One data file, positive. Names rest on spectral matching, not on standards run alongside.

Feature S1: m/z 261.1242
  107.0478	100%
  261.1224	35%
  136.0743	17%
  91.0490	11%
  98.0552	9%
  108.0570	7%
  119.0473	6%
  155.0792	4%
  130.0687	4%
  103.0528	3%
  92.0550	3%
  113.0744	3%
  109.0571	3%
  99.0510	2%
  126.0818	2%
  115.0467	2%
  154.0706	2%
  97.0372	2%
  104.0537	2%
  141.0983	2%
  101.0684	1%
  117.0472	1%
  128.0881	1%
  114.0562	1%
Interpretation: Formula C14H16N2O3, ion [M+H]+. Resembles cyclo(tyrosyl-prolyl) (O=C1C(Cc2ccc(O)cc2)N=C(O)C2CCCN12) but not peak for peak; possibly an isomer. Retention time: 330 s.
Peak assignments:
- 261.1224 C14H17N2O3+ precursor
- 155.0792 C7H11N2O2+
- 136.0743 C8H10NO+
- 119.0473 C8H7O+
- 114.0562 C5H8NO2+
- 107.0478 C7H7O+
- 91.0490 C2H7N2O2+

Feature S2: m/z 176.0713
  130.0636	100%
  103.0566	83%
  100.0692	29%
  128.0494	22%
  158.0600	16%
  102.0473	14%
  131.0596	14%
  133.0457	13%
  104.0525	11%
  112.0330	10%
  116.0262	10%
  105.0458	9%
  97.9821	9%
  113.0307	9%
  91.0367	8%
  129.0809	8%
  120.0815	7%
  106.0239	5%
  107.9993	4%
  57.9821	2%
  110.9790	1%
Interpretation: C10H10NO2+; most likely C10H9NO2 as [M+H]+. No structure assigned. Retention time: 267 s.
Chance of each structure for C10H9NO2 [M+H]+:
- 7-hydroxy-4-methyl-1H-quinolin-2-one, Cc1cc(=O)[nH]c2cc(O)ccc12, p=0.17
- 8-hydroxy-6-methyl-1H-quinolin-2-one, Cc1cc(O)c2[nH]c(=O)ccc2c1, p=0.06
- other, p=0.77
Peak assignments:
- 158.0600 C10H8NO+ (loss of H2O)
- 130.0636 C9H8N+ (loss of CH2O2)
- 128.0494 C9H6N+ (loss of CH4O2)
- 120.0815 C8H10N+ (loss of C2O2)

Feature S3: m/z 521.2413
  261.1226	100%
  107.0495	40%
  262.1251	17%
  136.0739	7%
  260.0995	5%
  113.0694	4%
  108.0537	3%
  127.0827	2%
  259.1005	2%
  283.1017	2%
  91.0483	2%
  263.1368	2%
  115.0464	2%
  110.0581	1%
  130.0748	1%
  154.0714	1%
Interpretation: The ion is C28H33N4O6+. Retention time: 324 s.
Peak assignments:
- 261.1226 C14H17N2O3+
- 107.0495 C7H7O+

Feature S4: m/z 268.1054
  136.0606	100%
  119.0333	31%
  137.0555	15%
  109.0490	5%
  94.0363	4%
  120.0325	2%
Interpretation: The ion is C10H14N5O4+. Retention time: 164 s.
Peak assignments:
- 137.0555 C3H9N2O4+
- 136.0606 C5H6N5+

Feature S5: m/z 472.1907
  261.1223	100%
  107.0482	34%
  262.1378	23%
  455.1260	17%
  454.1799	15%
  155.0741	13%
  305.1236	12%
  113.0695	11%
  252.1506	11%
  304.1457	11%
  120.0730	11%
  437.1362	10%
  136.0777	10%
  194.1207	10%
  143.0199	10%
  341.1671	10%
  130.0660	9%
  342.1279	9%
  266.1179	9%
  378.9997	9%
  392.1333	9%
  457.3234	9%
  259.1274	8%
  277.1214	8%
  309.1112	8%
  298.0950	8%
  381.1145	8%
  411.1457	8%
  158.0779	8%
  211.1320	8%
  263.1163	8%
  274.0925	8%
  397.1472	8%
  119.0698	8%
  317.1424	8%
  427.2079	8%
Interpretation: C22H24F2N7O3+ fits the precursor and fragments; [M+H]+ of C22H23F2N7O3. Structure not assigned. Retention time: 338 s.
Peak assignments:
- 454.1799 C22H22F2N7O2+ (loss of H2O)
- 397.1472 C21H19F2N4O2+ (loss of CH5N3O)
- 392.1333 C21H16F2N5O+ (loss of CH8N2O2)
- 381.1145 C20H15F2N4O2+ (loss of C2H9N3O)
- 305.1236 C19H17N2O2+
- 274.0925 C12H12N5O3+
- 194.1207 C6H14F2N5+
- 136.0777 C5H11FNO2+
- 119.0698 C5H11O3+
- 113.0695 C5H9N2O+

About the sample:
Species: Streptomyces
Mass spectrometer: micrOTOF-Q II
Preparation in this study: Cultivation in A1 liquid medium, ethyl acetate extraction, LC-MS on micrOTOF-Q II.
This injection: material: bacterial culture extract; extract: ethyl acetate; medium: A1 liquid medium; method: micrOTOF-Q II; strain: BRB-033
Dataset: Marine Bacteria from Sao / Brazil
Keywords: Marine, Bacteria
